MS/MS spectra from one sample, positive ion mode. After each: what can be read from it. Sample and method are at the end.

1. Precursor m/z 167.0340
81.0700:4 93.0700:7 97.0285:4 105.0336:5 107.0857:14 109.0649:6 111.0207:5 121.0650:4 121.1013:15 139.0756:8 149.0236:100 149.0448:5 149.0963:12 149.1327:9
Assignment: Ion C8H7O4+, likely [M+H]+ of C8H6O4; structure open. Confidence 0.97. Observed at 587 s.
Peak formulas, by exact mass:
  97.0285 C5H5O2+
  105.0336 C7H5O+
  149.0236 C8H5O3+

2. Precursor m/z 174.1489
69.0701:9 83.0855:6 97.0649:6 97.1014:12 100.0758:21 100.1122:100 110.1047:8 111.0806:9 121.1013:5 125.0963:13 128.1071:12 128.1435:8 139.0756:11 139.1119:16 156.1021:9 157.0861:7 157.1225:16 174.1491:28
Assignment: Ion formula C9H20NO2+; adduct and structure open. Confidence 1.00. Observed at 535 s.
Peak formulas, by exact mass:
  69.0701 C5H9+
  83.0855 C6H11+
  97.0649 C6H9O+
  97.1014 C7H13+
  100.0758 C5H10NO+
  100.1122 C6H14N+
  111.0806 C7H11O+
  125.0963 C8H13O+
  128.1071 C7H14NO+
  128.1435 C8H18N+
  139.1119 C9H15O+
  157.1225 C9H17O2+
  174.1491 precursor

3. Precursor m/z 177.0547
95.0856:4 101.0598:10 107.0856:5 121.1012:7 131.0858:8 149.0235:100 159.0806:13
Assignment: Ion formula C10H9O3+; adduct and structure open. Confidence 0.96. Observed at 597 s.
Peak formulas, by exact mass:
  149.0235 C8H5O3+

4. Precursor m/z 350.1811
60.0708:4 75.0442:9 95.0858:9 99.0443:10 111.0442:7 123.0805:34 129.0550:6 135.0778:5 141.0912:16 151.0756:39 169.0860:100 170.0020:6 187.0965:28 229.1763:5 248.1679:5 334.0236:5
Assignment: Ion C15H28NO8+, likely [M+NH4]+ of C15H24O8; structure open. Confidence 0.93. Observed at 549 s.
Peak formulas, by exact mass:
  75.0442 C3H7O2+
  95.0858 C7H11+
  99.0443 C5H7O2+
  111.0442 C6H7O2+
  123.0805 C8H11O+
  129.0550 C6H9O3+
  141.0912 C8H13O2+
  151.0756 C9H11O2+
  169.0860 C9H13O3+
  187.0965 C9H15O4+

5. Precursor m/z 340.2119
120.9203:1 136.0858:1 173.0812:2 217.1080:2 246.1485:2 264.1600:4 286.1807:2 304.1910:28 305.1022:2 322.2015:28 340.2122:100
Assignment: Ion C18H30NO5+, likely [M+H]+ of C18H29NO5; structure open. Confidence 0.95. Observed at 661 s.
Peak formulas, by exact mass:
  173.0812 C8H13O4+
  217.1080 C10H17O5+
  246.1485 C15H20NO2+
  264.1600 C15H22NO3+
  286.1807 C18H24NO2+
  304.1910 C18H26NO3+
  322.2015 C18H28NO4+
  340.2122 precursor

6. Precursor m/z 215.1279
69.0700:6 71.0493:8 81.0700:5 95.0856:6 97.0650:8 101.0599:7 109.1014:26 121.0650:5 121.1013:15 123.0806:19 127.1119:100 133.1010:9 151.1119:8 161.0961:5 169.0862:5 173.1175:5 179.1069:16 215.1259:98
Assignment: Unknown. Observed at 547 s.

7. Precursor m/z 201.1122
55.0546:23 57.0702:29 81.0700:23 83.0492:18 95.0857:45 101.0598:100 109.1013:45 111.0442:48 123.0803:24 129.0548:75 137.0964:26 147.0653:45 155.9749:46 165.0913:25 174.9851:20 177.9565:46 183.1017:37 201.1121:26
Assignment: Not annotated. Observed at 556 s.

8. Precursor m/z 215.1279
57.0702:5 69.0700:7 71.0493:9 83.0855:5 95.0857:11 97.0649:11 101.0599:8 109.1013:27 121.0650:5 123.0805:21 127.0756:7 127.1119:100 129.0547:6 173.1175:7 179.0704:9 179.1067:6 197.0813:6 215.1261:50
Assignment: Unknown. Observed at 636 s.

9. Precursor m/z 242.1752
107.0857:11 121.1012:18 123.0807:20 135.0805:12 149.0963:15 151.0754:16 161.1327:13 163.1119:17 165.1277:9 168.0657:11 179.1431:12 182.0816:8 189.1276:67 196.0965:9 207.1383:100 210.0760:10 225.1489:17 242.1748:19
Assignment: Ion C13H24NO3+, likely [M+NH4]+ of C13H20O3; structure open. Confidence 0.98. Observed at 665 s.
Peak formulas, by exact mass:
  107.0857 C8H11+
  123.0807 C8H11O+
  149.0963 C10H13O+
  161.1327 C12H17+
  163.1119 C11H15O+
  165.1277 C11H17O+
  179.1431 C12H19O+
  189.1276 C13H17O+
  207.1383 C13H19O2+
  225.1489 C13H21O3+
  242.1748 precursor

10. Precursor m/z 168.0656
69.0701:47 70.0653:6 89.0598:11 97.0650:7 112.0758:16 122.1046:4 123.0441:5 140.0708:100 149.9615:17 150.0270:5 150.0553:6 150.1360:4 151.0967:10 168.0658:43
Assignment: Ion formula C8H10NO3+; adduct and structure open. Confidence 0.96. Observed at 603 s.
Peak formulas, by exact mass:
  69.0701 C5H9+
  70.0653 C4H8N+
  97.0650 C6H9O+
  112.0758 C6H10NO+
  123.0441 C7H7O2+
  140.0708 C7H10NO2+
  150.0553 C8H8NO2+
  168.0658 precursor

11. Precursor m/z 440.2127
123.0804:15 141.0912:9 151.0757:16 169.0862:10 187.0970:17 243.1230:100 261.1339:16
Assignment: Ion C18H34NO11+, likely [M+NH4]+ of C18H30O11; structure open. Confidence 0.98. Observed at 543 s.
Peak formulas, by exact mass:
  123.0804 C8H11O+
  141.0912 C8H13O2+
  151.0757 C9H11O2+
  169.0862 C9H13O3+
  187.0970 C9H15O4+
  243.1230 C12H19O5+
  261.1339 C12H21O6+

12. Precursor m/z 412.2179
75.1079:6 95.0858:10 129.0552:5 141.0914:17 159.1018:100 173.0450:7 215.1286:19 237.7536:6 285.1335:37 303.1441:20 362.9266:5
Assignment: Ion C17H34NO10+, likely [M+NH4]+ of C17H30O10; structure open. Confidence 0.97. Observed at 656 s.
Peak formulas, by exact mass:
  95.0858 C7H11+
  129.0552 C6H9O3+
  141.0914 C8H13O2+
  159.1018 C8H15O3+
  173.0450 C7H9O5+
  215.1286 C11H19O4+
  285.1335 C14H21O6+
  303.1441 C14H23O7+

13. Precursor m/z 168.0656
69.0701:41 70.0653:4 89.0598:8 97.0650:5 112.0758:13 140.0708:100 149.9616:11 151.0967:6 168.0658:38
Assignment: Ion formula C8H10NO3+; adduct and structure open. Confidence 0.96. Observed at 625 s.
Peak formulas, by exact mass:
  69.0701 C5H9+
  70.0653 C4H8N+
  97.0650 C6H9O+
  112.0758 C6H10NO+
  140.0708 C7H10NO2+
  168.0658 precursor

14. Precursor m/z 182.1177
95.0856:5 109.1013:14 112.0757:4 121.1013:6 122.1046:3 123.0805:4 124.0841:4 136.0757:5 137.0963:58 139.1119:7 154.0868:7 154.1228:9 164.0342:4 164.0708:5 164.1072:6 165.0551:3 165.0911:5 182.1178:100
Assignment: Ion C10H16NO2+, likely [M+H]+ of C10H15NO2; structure open. Confidence 0.87. Observed at 535 s.
Peak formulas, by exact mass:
  95.0856 C7H11+
  109.1013 C8H13+
  112.0757 C6H10NO+
  123.0805 C8H11O+
  136.0757 C8H10NO+
  137.0963 C9H13O+
  139.1119 C9H15O+
  154.0868 C8H12NO2+
  154.1228 C9H16NO+
  164.1072 C10H14NO+
  165.0911 C10H13O2+
  182.1178 precursor

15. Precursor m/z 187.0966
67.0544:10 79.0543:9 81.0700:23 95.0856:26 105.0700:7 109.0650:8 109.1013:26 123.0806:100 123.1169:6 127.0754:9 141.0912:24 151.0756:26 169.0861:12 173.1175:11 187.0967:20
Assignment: Level 3: related to the [M+H]+ ion of Hydroxyphenyllactic acid, O=C(O)C(O)Cc1ccc(O)cc1, with +H4 (+4.0313 Da). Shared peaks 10, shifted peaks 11. Formula C9H14O4, [M+H]+. The scaffold is a hypothesis. Observed at 652 s.
Peak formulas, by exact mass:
  67.0544 C5H7+
  79.0543 C6H7+
  81.0700 C6H9+
  95.0856 C7H11+
  109.0650 C7H9O+
  109.1013 C8H13+
  123.0806 C8H11O+
  127.0754 C7H11O2+
  141.0912 C8H13O2+
  151.0756 C9H11O2+
  169.0861 C9H13O3+
  187.0967 precursor

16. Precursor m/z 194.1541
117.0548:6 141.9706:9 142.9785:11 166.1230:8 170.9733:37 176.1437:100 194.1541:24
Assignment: Ion C12H20NO+, likely [M+H]+ of C12H19NO; structure open. Confidence 0.99. Observed at 647 s.
Peak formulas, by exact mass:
  166.1230 C10H16NO+
  176.1437 C12H18N+
  194.1541 precursor

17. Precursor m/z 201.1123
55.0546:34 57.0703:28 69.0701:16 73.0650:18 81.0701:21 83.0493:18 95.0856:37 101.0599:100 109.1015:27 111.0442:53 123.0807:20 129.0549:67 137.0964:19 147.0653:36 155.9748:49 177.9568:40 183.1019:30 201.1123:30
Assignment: Not annotated. Observed at 644 s.

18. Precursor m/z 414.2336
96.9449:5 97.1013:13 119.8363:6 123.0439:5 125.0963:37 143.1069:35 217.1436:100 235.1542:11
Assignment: Ion C17H36NO10+, likely [M+NH4]+ of C17H32O10; structure open. Confidence 0.99. Observed at 643 s.
Peak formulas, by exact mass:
  97.1013 C7H13+
  123.0439 C7H7O2+
  125.0963 C8H13O+
  143.1069 C8H15O2+
  217.1436 C11H21O4+
  235.1542 C11H23O5+

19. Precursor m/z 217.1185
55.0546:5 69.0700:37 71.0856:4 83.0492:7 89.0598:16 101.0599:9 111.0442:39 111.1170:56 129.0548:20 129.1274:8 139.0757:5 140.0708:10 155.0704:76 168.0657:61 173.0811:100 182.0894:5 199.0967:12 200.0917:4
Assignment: Ion C9H17N2O4+, likely [M+NH4]+ of C9H13NO4; structure open. Confidence 0.91. Observed at 614 s.
Peak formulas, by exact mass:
  55.0546 C4H7+
  69.0700 C5H9+
  71.0856 C5H11+
  83.0492 C5H7O+
  89.0598 C4H9O2+
  101.0599 C5H9O2+
  111.0442 C6H7O2+
  111.1170 C8H15+
  129.0548 C6H9O3+
  129.1274 C8H17O+
  139.0757 C8H11O2+
  140.0708 C7H10NO2+
  155.0704 C8H11O3+
  168.0657 C8H10NO3+
  173.0811 C8H13O4+
  200.0917 C9H14NO4+

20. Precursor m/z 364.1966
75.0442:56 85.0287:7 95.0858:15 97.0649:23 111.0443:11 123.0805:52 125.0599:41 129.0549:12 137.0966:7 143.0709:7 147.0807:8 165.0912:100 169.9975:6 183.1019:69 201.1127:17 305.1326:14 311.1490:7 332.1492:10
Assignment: Ion C16H30NO8+, likely [M+NH4]+ of C16H26O8; structure open. Confidence 0.98. Observed at 616 s.
Peak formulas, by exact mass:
  75.0442 C3H7O2+
  85.0287 C4H5O2+
  95.0858 C7H11+
  97.0649 C6H9O+
  111.0443 C6H7O2+
  123.0805 C8H11O+
  125.0599 C7H9O2+
  129.0549 C6H9O3+
  137.0966 C9H13O+
  143.0709 C7H11O3+
  147.0807 C10H11O+
  165.0912 C10H13O2+
  183.1019 C10H15O3+
  201.1127 C10H17O4+
  311.1490 C16H23O6+

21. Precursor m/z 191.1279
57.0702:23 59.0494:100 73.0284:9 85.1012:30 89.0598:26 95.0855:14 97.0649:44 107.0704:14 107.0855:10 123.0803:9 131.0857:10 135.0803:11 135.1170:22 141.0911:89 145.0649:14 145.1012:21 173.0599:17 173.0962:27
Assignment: Ion C9H19O4+, likely [M+H]+ of C9H18O4; structure open. Confidence 0.91. Observed at 566 s.
Ranked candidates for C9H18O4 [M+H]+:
  2-ethyl-4-methoxy-6-methyloxane-3,5-diol, CCC1OC(C)C(O)C(OC)C1O 4%
  methyl (5S,7S)-5,7-dihydroxyoctanoate, COC(=O)CCCC(O)CC(C)O 4%
  2-ethyl-6-methoxy-4-methyloxane-3,5-diol, CCC1OC(OC)C(O)C(C)C1O 3%
  none of these 89%
Peak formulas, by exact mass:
  57.0702 C4H9+
  59.0494 C3H7O+
  73.0284 C3H5O2+
  85.1012 C6H13+
  89.0598 C4H9O2+
  95.0855 C7H11+
  97.0649 C6H9O+
  107.0704 C4H11O3+
  107.0855 C8H11+
  123.0803 C8H11O+
  141.0911 C8H13O2+

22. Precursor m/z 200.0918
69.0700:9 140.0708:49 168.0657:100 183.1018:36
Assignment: Ion formula C9H14NO4+; adduct and structure open. Confidence 0.99. Observed at 621 s.
Peak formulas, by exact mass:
  69.0700 C5H9+
  140.0708 C7H10NO2+
  168.0657 C8H10NO3+

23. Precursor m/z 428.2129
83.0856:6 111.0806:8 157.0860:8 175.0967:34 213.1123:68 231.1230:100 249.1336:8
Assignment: Ion C17H34NO11+, likely [M+NH4]+ of C17H30O11; structure open. Likely class: Saccharolipids. Confidence 0.99. Observed at 628 s.
Peak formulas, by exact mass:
  83.0856 C6H11+
  111.0806 C7H11O+
  157.0860 C8H13O3+
  175.0967 C8H15O4+
  213.1123 C11H17O4+
  231.1230 C11H19O5+
  249.1336 C11H21O6+

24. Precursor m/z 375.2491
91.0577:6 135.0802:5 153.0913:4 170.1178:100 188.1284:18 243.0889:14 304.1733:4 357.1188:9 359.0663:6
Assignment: Ion formula C18H35N2O6+; adduct and structure open. Confidence 0.93. Observed at 668 s.
Peak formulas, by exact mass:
  135.0802 C9H11O+
  153.0913 C9H13O2+
  170.1178 C9H16NO2+
  188.1284 C9H18NO3+

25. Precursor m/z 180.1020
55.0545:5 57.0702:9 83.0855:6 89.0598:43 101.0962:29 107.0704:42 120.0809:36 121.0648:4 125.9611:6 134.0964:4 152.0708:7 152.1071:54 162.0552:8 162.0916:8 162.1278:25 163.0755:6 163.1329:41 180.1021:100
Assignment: Ion formula C10H14NO2+; adduct and structure open. Confidence 1.00. Observed at 547 s.
Peak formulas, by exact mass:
  55.0545 C4H7+
  57.0702 C4H9+
  83.0855 C6H11+
  120.0809 C8H10N+
  121.0648 C8H9O+
  134.0964 C9H12N+
  152.0708 C8H10NO2+
  152.1071 C9H14NO+
  162.0916 C10H12NO+
  163.0755 C10H11O2+
  180.1021 precursor

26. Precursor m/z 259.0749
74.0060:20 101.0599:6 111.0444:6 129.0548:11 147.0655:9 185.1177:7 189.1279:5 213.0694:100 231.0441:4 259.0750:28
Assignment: Ion formula probably C10H15N2O4S+. Confidence 0.64. Observed at 587 s.
Peak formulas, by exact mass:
  74.0060 C2H4NS+
  101.0599 C5H9O2+
  111.0444 C6H7O2+
  129.0548 C6H9O3+
  147.0655 C6H11O4+
  213.0694 C9H13N2O2S+
  231.0441 C8H11N2O4S+
  259.0750 precursor

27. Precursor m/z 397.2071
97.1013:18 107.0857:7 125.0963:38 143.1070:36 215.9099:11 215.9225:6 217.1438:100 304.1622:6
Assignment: Ion C17H33O10+, likely [M+H]+ of C17H32O10; structure open. Likely class: Fatty Acyls. Confidence 0.97. Observed at 643 s.
Peak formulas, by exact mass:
  97.1013 C7H13+
  107.0857 C8H11+
  125.0963 C8H13O+
  143.1070 C8H15O2+
  217.1438 C11H21O4+

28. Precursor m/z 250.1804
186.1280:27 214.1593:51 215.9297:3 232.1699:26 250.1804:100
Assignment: Ion C15H24NO2+, likely [M+H]+ of C15H23NO2; structure open. Confidence 0.94. Observed at 656 s.
Peak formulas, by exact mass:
  186.1280 C13H16N+
  214.1593 C15H20N+
  232.1699 C15H22NO+
  250.1804 precursor

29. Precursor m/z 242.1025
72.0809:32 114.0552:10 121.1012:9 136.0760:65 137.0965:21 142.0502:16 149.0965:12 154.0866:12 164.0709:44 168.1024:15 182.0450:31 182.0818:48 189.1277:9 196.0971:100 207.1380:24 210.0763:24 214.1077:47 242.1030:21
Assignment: Ion C11H16NO5+, likely [M+H]+ of C11H15NO5; structure open. Likely class: Carboxylic acids and derivatives. Confidence 0.84. Observed at 642 s.
Peak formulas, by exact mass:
  72.0809 C4H10N+
  114.0552 C5H8NO2+
  136.0760 C8H10NO+
  137.0965 C9H13O+
  142.0502 C6H8NO3+
  149.0965 C10H13O+
  154.0866 C8H12NO2+
  164.0709 C9H10NO2+
  168.1024 C9H14NO2+
  182.0450 C8H8NO4+
  182.0818 C9H12NO3+
  196.0971 C10H14NO3+
  210.0763 C10H12NO4+
  214.1077 C10H16NO4+
  242.1030 precursor

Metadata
Listed for the study as a whole: Synechococcus, environmental samples
Instrument: Q Exactive HF
Preparation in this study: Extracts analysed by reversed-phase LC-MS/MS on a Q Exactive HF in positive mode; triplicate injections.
Sample: material: algae extract; method: positive mode LC-MS/MS, Q Exactive HF
Title: DOM Interlab-LCMS 2021 - Lab24
